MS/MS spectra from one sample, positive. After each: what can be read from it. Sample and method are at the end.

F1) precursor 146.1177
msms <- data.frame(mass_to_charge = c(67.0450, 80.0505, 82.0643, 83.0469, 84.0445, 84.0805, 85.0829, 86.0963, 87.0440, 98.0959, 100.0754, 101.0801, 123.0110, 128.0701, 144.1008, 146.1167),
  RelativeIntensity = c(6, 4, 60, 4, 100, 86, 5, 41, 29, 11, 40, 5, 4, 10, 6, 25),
  annotation = c(NA, NA, "C5H8N+ (C2H8O2 lost)", NA, "C4H6NO+ (C3H10O lost)", "C5H10N+ (C2H6O2 lost)", NA, "C5H12N+ (C2H4O2 lost)", "C4H7O2+ (C3H9N lost)", "C6H12N+ (CH4O2 lost)", "C5H10NO+ (C2H6O lost)", NA, NA, NA, NA, "C7H16NO2+ (precursor)"))
What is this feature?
Ion formula C7H16NO2+; adduct and structure open. (p = 0.99). Eluted at 16 s.

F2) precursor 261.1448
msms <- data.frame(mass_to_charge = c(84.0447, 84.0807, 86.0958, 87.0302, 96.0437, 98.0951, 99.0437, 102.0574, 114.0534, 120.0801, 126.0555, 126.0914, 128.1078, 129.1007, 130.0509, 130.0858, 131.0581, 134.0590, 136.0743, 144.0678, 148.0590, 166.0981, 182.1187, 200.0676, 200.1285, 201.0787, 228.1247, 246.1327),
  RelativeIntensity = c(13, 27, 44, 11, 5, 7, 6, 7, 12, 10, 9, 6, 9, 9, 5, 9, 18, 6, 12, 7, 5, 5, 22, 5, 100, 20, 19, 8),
  annotation = c("C4H6NO+", "C5H10N+", "C5H12N+", NA, "C5H6NO+", NA, "C5H7O2+", NA, NA, "C8H10N+", "C6H8NO2+", "C7H12NO+", "C7H14NO+", NA, NA, "C6H12NO2+", NA, "C8H8NO+", NA, NA, NA, NA, NA, NA, "C10H18NO3+ (CH3NO2 lost)", NA, NA, NA))
Identity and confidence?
C11H21N2O5+; most likely C11H20N2O5 as [M+H]+. No structure assigned. Class: Carboxylic acids and derivatives. (p = 0.93). Eluted at 24 s.

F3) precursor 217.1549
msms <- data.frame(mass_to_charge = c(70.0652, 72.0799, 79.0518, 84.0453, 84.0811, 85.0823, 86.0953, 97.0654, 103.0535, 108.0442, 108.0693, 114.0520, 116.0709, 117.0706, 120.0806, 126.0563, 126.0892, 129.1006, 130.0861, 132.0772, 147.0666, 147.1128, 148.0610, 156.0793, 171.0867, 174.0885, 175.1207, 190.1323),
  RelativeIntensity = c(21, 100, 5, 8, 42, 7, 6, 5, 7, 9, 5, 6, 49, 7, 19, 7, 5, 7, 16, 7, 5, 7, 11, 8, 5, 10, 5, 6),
  annotation = c("C4H8N+", "C4H10N+", NA, NA, "C5H10N+", NA, "C5H12N+", "C6H9O+", "C8H7+", "C6H6NO+", NA, NA, "C5H10NO2+", "C9H9+", "C8H10N+ (C2H11NO3 lost)", NA, NA, NA, "C6H12NO2+ (C4H9NO lost)", NA, NA, "C6H15N2O2+ (C4H6O lost)", NA, NA, NA, NA, NA, NA))
What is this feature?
C10H21N2O3+; most likely C10H20N2O3 as [M+H]+. No structure assigned. Class: Carboxylic acids and derivatives. (p = 0.92). Eluted at 25 s.

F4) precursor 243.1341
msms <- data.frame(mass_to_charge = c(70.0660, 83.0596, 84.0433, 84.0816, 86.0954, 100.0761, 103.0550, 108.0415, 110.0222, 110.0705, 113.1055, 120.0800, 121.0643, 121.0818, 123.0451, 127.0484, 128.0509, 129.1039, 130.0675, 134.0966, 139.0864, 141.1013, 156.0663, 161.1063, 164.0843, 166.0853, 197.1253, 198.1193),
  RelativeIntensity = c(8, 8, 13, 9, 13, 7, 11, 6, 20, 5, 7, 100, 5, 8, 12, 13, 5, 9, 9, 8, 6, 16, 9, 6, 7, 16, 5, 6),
  annotation = c("C4H8N+", "C4H7N2+", "C4H6NO+", "C5H10N+", "C5H12N+", "C5H10NO+", "C8H7+", NA, NA, NA, NA, "C8H10N+", "C8H9O+", NA, NA, NA, NA, NA, NA, "C9H12N+", "C7H11N2O+", "C7H13N2O+", NA, "C10H13N2+ (CH6O4 lost)", NA, "C9H12NO2+ (C2H7NO2 lost)", NA, NA))
What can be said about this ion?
Ion formula C11H19N2O4+; adduct and structure open. Class: Carboxylic acids and derivatives. (p = 0.99). Eluted at 33 s.

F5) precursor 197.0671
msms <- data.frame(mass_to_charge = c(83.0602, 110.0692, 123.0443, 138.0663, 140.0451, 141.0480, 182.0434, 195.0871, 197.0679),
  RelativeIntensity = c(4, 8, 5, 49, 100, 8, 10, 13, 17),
  annotation = c("C4H7N2+", NA, NA, "C6H8N3O+ (CHNO2 lost)", "C5H6N3O2+ (C2H3NO lost)", NA, "C6H6N4O3+•", NA, "C7H9N4O3+ (precursor)"))
Best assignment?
C7H9N4O3+; most likely C7H8N4O3 as [M+H]+. No structure assigned. Class: Imidazopyrimidines. (p = 0.98). Eluted at 58 s.
Candidates for C7H8N4O3 [M+H]+, with the chance of each: 0.21 1-hydroxy-3,7-dimethylpurine-2,6-dione, Cn1cnc2c1c(=O)n(O)c(=O)n2C; 0.20 1,7-dimethyluric acid, Cn1c(=O)[nH]c2[nH]c(=O)n(C)c2c1=O; 0.59 not listed

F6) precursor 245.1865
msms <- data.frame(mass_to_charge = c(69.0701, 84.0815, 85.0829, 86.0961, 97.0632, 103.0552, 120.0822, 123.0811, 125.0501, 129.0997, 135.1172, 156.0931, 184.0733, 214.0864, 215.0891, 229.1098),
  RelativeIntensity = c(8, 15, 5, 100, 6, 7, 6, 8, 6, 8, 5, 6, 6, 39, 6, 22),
  annotation = c("C5H9+", "C5H10N+", NA, "C5H12N+", NA, NA, NA, "C8H11O+", NA, NA, "C10H15+", NA, NA, NA, NA, NA))
Best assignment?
C12H25N2O3+; most likely C12H24N2O3 as [M+H]+. No structure assigned. Class: Carboxylic acids and derivatives. (p = 0.95). Eluted at 120 s.

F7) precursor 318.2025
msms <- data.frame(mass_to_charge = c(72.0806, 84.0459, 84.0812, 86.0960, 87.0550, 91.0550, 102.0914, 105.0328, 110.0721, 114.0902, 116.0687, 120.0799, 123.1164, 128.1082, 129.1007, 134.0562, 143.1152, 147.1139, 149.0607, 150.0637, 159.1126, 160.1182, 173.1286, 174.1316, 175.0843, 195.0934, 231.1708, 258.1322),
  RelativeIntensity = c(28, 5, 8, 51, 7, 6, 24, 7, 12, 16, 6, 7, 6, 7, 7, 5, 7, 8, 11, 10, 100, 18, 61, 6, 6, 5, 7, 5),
  annotation = c("C4H10N+", NA, "C5H10N+", "C5H12N+", "C3H7N2O+", "C7H7+", "C5H12NO+", "C7H5O+", NA, "C6H12NO+", NA, "C8H10N+", "C9H15+", NA, NA, "C3H8N3O3+", NA, NA, NA, NA, "C7H15N2O2+", NA, "C8H17N2O2+", NA, NA, NA, "C11H23N2O3+ (C3H5NO2 lost)", "C12H20NO5+ (C2H8N2 lost)"))
Best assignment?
C14H28N3O5+; most likely C14H27N3O5 as [M+H]+. No structure assigned. Class: Carboxylic acids and derivatives. (p = 0.94). Eluted at 148 s.
Candidates for C14H27N3O5 [M+H]+, with the chance of each: 0.13 Ser-Val-Leu, CC(C)CC(NC(=O)C(NC(=O)C(N)CO)C(C)C)C(=O)O; 0.07 Ser-Val-Ile, CCC(C)C(NC(=O)C(NC(=O)C(N)CO)C(C)C)C(=O)O; 0.80 not listed

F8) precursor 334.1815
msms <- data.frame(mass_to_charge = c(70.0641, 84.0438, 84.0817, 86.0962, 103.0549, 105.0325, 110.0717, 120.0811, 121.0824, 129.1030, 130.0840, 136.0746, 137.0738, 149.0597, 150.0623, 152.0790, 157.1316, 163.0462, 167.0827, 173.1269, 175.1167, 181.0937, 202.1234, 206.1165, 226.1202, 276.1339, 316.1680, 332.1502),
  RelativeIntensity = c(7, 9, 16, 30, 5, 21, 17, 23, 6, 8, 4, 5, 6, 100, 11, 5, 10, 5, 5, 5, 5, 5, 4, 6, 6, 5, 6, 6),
  annotation = c("C4H8N+", "C4H6NO+", "C5H10N+", "C5H12N+", "C8H7+", "C7H5O+", NA, "C8H10N+", NA, NA, NA, "C8H10NO+", NA, "C9H9O2+", NA, NA, NA, NA, NA, NA, NA, NA, "C13H16NO+", "C12H16NO2+", NA, NA, "C22H22NO+ (H2O lost)", NA))
What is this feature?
Formula C22H23NO2 ([M+H]+), rings plus double bonds: 12. No structure assigned. Eluted at 155 s.

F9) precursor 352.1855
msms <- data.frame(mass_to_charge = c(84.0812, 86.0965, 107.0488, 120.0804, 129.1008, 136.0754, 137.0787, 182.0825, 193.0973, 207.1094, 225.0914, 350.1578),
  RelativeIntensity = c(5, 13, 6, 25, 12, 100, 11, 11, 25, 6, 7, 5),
  annotation = c("C5H10N+", "C5H12N+", "C7H7O+", "C8H10N+", NA, "C8H10NO+", NA, "C12H10N2+•", "C10H13N2O2+", NA, "C15H13O2+", NA))
What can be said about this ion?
C17H26N3O5+; most likely C17H25N3O5 as [M+H]+. No structure assigned. (p = 0.94). Eluted at 168 s.
Candidates for C17H25N3O5 [M+H]+, with the chance of each: 0.07 Gly-Tyr-Leu, CC(C)CC(NC(=O)C(Cc1ccc(O)cc1)NC(=O)CN)C(=O)O; 0.04 Gly-Leu-Tyr, CC(C)CC(NC(=O)CN)C(=O)NC(Cc1ccc(O)cc1)C(=O)O; 0.89 not listed

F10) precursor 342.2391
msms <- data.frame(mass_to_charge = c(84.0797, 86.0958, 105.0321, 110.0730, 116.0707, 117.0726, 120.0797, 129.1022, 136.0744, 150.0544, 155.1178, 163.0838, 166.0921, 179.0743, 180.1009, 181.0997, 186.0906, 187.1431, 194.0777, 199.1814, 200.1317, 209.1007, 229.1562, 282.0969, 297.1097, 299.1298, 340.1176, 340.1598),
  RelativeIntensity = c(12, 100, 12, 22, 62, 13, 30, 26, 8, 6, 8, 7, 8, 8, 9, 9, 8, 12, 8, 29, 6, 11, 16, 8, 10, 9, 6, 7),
  annotation = c("C5H10N+", "C5H12N+", "C5H3N3+•", NA, "C5H10NO2+", NA, "C8H10N+", "C6H13N2O+", "C8H10NO+", "C8H8NO2+", "C8H15N2O+", NA, NA, NA, "C10H14NO2+", "C14H13+", "C12H12NO+", "C9H19N2O2+", NA, "C11H23N2O+", NA, NA, "C14H19N3+•", NA, NA, NA, NA, NA))
Best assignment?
C17H32N3O4+; most likely C17H31N3O4 as [M+H]+. No structure assigned. (p = 0.92). Eluted at 173 s.

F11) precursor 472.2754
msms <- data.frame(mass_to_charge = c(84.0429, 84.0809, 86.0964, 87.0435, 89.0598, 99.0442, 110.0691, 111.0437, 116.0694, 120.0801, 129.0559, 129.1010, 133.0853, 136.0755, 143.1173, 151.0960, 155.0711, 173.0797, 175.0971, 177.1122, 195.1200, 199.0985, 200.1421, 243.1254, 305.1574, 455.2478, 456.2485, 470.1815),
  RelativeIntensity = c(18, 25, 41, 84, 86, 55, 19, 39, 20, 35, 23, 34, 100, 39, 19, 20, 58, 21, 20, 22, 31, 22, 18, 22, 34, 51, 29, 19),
  annotation = c(NA, NA, NA, "C4H7O2+", "C4H9O2+", "C5H7O2+", NA, "C6H7O2+", NA, NA, NA, NA, "C6H13O3+", NA, NA, "C6H15O4+", NA, "C8H13O4+", "C8H15O4+", "C8H17O4+", NA, "C13H13NO+•", "C14H18N+", "C15H17NO2+•", NA, "C20H39O11+ (NH3 lost)", NA, NA))
What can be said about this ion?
Ion formula C20H42NO11+; adduct and structure open. (p = 0.97). Eluted at 181 s.

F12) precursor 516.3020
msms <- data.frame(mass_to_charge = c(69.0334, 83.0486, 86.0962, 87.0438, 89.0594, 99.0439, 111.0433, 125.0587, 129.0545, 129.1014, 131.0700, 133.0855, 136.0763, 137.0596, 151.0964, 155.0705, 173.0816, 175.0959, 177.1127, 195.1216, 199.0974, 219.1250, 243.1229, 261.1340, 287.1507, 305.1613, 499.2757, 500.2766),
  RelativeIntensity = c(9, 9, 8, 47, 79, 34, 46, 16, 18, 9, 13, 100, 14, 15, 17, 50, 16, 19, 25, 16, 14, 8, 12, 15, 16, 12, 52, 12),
  annotation = c("C4H5O+", "C5H7O+", NA, "C4H7O2+", "C4H9O2+", "C5H7O2+", "C6H7O2+", "C7H9O2+", "C6H9O3+", NA, "C6H11O3+", "C6H13O3+", NA, "C8H9O2+", "C6H15O4+", "C8H11O3+", "C8H13O4+", "C8H15O4+", "C8H17O4+", "C8H19O5+", "C10H15O4+", NA, "C12H19O5+", "C12H21O6+", NA, NA, "C22H43O12+ (NH3 lost)", NA))
Which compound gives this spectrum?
C22H46NO12+; most likely C22H42O12 as [M+NH4]+. No structure assigned. (p = 0.91). Eluted at 188 s.
Candidates for C22H42O12 [M+NH4]+, with the chance of each: 0.35 OCCOCCOCCOCCOC1COC2C(OCCOCCOCCOCCO)COC12; 0.16 O=C(CCCCC(=O)OCCOCCOCCOCCO)OCCOCCOCCOCCO; 0.49 not listed

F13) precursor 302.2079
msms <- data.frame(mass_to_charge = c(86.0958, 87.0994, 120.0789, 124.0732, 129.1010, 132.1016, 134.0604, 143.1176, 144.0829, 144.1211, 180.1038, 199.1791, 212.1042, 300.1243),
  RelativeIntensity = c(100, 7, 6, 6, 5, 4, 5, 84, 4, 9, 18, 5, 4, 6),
  annotation = c("C5H12N+", NA, NA, NA, "C6H13N2O+", "C6H14NO2+", "C8H8NO+", "C7H15N2O+", NA, NA, NA, "C11H23N2O+", NA, NA))
Which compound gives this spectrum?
C14H28N3O4+; most likely C14H27N3O4 as [M+H]+. No structure assigned. (p = 0.95). Eluted at 188 s.
Candidates for C14H27N3O4 [M+H]+, with the chance of each: 0.07 Gly-Ile-Ile, CCC(C)C(NC(=O)C(NC(=O)CN)C(C)CC)C(=O)O; 0.04 Gly-Leu-Ile, CCC(C)C(NC(=O)C(CC(C)C)NC(=O)CN)C(=O)O; 0.03 Gly-Ile-Leu, CCC(C)C(NC(=O)CN)C(=O)NC(CC(C)C)C(=O)O; 0.86 not listed

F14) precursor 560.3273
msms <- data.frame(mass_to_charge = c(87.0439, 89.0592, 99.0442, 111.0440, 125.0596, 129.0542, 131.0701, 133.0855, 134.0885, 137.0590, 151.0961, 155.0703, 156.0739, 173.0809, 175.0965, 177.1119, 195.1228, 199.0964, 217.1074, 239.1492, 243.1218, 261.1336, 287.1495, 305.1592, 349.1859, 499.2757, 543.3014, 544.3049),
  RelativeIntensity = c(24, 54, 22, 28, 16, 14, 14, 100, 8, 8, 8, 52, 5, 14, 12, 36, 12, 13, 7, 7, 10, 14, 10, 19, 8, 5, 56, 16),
  annotation = c("C4H7O2+", "C4H9O2+", "C5H7O2+", "C6H7O2+", "C7H9O2+", "C6H9O3+", "C6H11O3+", "C6H13O3+", NA, "C8H9O2+", "C6H15O4+", "C8H11O3+", NA, "C8H13O4+", "C8H15O4+", "C8H17O4+", "C8H19O5+", "C10H15O4+", "C10H17O5+", "C10H23O6+", "C12H19O5+", "C12H21O6+", "C14H23O6+", "C14H25O7+", NA, "C22H43O12+ (C2H7NO lost)", "C24H47O13+ (NH3 lost)", NA))
Annotation?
C24H50NO13+; most likely C24H46O13 as [M+NH4]+. No structure assigned. (p = 0.98). Eluted at 193 s.

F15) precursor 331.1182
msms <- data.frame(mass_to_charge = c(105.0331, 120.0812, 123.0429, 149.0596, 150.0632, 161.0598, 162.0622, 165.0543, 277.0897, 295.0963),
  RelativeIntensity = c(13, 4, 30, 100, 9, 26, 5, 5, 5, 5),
  annotation = c("C7H5O+", NA, "C7H7O2+", "C9H9O2+", NA, "C10H9O2+", NA, "C9H9O3+", NA, "C18H15O4+ (2 H2O lost)"))
What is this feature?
C18H19O6+; most likely C18H18O6 as [M+H]+. No structure assigned. Class: Furanoid lignans. (p = 0.94). Eluted at 197 s.
Candidates for C18H18O6 [M+H]+, with the chance of each: 0.13 3,4-bis[(3,4-dihydroxyphenyl)methyl]oxolan-2-one, O=C1OCC(Cc2ccc(O)c(O)c2)C1Cc1ccc(O)c(O)c1; 0.06 O=C1OCC(Cc2cc(O)cc(O)c2)C1Cc1cc(O)cc(O)c1 (in silico); 0.81 not listed

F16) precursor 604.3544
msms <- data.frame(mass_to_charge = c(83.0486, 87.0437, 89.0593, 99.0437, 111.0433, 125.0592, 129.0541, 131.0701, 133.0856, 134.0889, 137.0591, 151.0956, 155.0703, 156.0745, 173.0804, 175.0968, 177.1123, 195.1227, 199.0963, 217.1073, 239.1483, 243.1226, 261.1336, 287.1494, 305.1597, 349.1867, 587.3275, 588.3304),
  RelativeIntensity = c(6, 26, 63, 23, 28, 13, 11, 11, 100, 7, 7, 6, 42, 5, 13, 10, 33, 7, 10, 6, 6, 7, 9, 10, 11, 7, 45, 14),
  annotation = c("C5H7O+", "C4H7O2+", "C4H9O2+", "C5H7O2+", "C6H7O2+", "C7H9O2+", "C6H9O3+", "C6H11O3+", "C6H13O3+", NA, "C8H9O2+", "C6H15O4+", "C8H11O3+", NA, "C8H13O4+", "C8H15O4+", "C8H17O4+", "C8H19O5+", "C10H15O4+", "C10H17O5+", "C10H23O6+", "C12H19O5+", "C12H21O6+", "C14H23O6+", "C14H25O7+", NA, "C26H51O14+ (NH3 lost)", NA))
Best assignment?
C26H54NO14+; most likely C26H50O14 as [M+NH4]+. No structure assigned. (p = 0.95). Eluted at 199 s.

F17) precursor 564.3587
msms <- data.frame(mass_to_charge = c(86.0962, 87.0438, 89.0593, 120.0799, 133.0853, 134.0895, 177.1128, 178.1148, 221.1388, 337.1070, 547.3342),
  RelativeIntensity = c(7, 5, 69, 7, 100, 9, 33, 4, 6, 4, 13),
  annotation = c(NA, "C4H7O2+", "C4H9O2+", NA, "C6H13O3+", NA, "C8H17O4+", NA, "C10H21O5+", NA, "C24H51O13+ (NH3 lost)"))
What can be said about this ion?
Ion formula C24H54NO13+; adduct and structure open. Class: Organooxygen compounds. (p = 1.00). Eluted at 202 s.

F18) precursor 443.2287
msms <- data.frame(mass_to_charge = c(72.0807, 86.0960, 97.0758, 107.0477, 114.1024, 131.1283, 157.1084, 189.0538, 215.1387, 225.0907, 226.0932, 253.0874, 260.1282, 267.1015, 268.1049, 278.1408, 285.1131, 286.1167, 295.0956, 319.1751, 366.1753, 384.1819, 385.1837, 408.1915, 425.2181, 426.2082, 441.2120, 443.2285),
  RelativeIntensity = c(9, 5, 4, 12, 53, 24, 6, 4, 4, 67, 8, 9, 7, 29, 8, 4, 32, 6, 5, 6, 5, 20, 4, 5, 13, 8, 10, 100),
  annotation = c("C4H10N+", "C5H12N+", "C5H9N2+", "C5H5N3+•", "C5H12N3+", "C5H15N4+", "C6H13N4O+", "C11H9O3+", "C10H19N2O3+", "C15H13O2+", NA, NA, "C15H18NO3+", "C17H15O3+", NA, NA, "C17H17O4+", NA, "C18H15O4+", "C16H23N4O3+", NA, "C22H26NO5+ (CH5N3 lost)", NA, "C23H26N3O4+ (H2O + NH3 lost)", "C23H29N4O4+ (H2O lost)", NA, NA, "C23H31N4O5+ (precursor)"))
Annotation?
C23H31N4O5+; most likely C23H30N4O5 as [M+H]+. No structure assigned. (p = 0.90). Eluted at 206 s.

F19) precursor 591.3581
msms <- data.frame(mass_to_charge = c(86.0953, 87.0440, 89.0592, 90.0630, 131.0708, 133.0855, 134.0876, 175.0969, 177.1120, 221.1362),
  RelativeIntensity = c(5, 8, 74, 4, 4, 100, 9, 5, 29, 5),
  annotation = c(NA, "C4H7O2+", "C4H9O2+", NA, "C6H11O3+", "C6H13O3+", NA, "C8H15O4+", "C8H17O4+", NA))
Annotation?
Level 3: C26H54O14 | [M+H]+ | HO-PEG13-OH or isomer | O(CCOCCOCCO)CCOCCOCCOCCOCCOCCOCCOCCOCCOCCO. Eluted at 206 s.

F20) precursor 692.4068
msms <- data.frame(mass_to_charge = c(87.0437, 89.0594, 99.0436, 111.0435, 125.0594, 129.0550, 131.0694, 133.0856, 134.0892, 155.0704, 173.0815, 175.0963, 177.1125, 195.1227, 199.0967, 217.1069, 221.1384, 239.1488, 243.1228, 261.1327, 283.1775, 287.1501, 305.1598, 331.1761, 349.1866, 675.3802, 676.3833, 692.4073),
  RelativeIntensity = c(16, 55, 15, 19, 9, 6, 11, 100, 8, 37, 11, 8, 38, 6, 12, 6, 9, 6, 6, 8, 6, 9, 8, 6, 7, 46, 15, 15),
  annotation = c("C4H7O2+", "C4H9O2+", "C5H7O2+", "C6H7O2+", "C7H9O2+", "C6H9O3+", "C6H11O3+", "C6H13O3+", NA, "C8H11O3+", "C8H13O4+", "C8H15O4+", "C8H17O4+", "C8H19O5+", "C10H15O4+", "C10H17O5+", "C10H21O5+", "C10H23O6+", "C12H19O5+", "C12H21O6+", NA, "C14H23O6+", "C14H25O7+", "C16H27O7+", "C16H29O8+", "C30H59O16+ (NH3 lost)", NA, "C30H62NO16+ (precursor)"))
Best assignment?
C30H62NO16+; most likely C30H58O16 as [M+NH4]+. No structure assigned. (p = 0.92). Eluted at 209 s.
Candidates for C30H58O16 [M+NH4]+, with the chance of each: 0.08 OCCOCCOCCOCCOCCOCCOC1COC2C(OCCOCCOCCOCCOCCOCCO)COC12 (in silico); 0.04 O=C(O)CCCCC(=O)OCCOCCOCCOCCOCCOCCOCCOCCOCCOCCOCCOCCO; 0.03 O=C(CCCCC(=O)OCCOCCOCCOCCOCCOCCO)OCCOCCOCCOCCOCCOCCO (in silico); 0.85 not listed

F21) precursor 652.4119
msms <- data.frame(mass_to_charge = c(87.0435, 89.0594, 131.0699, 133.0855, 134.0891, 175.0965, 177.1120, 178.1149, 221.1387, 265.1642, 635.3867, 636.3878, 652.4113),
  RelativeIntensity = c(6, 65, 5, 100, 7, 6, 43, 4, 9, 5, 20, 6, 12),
  annotation = c("C4H7O2+", "C4H9O2+", "C6H11O3+", "C6H13O3+", NA, "C8H15O4+", "C8H17O4+", NA, "C10H21O5+", NA, "C28H59O15+ (NH3 lost)", NA, "C28H62NO15+ (precursor)"))
What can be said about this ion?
Formula C28H58O15, ion [M+NH4]+. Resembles HO-PEG14-OH (OCCOCCOCCOCCOCCOCCOCCOCCOCCOCCOCCOCCOCCOCCO) but not peak for peak; possibly an isomer. Eluted at 210 s.

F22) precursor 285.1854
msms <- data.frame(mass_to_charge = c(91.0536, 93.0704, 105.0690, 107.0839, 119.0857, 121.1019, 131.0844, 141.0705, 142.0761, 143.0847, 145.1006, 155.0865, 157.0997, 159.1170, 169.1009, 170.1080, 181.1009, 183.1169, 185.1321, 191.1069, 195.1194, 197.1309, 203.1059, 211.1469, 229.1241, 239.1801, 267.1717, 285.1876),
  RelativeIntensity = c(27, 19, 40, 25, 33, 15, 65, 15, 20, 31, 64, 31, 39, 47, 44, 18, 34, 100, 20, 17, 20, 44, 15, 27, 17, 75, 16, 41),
  annotation = c("C7H7+", "C7H9+", "C8H9+", NA, "C9H11+", "C9H13+", "C10H11+", "C11H9+", NA, "C11H11+", "C11H13+", NA, NA, "C12H15+", "C13H13+", "C13H14+•", "C14H13+", "C14H15+", "C14H17+", "C12H15O2+ (C7H10 lost)", NA, "C15H17+ (C4H8O2 lost)", "C13H15O2+ (C6H10 lost)", "C16H19+ (C3H6O2 lost)", NA, "C18H23+ (CH2O2 lost)", NA, "C19H25O2+ (precursor)"))
What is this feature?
Ion formula C19H25O2+; adduct and structure open. (p = 0.99). Eluted at 225 s.

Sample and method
Source: Homo sapiens
MS platform: maXis
Preparation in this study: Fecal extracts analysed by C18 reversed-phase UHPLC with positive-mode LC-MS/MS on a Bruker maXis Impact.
Treatment: ketone supplementation with ketogenic diet
Material: feces
Time: post supplementation
Method: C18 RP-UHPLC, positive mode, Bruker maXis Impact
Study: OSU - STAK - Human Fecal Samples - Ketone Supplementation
Tags: fecal, ketone, human
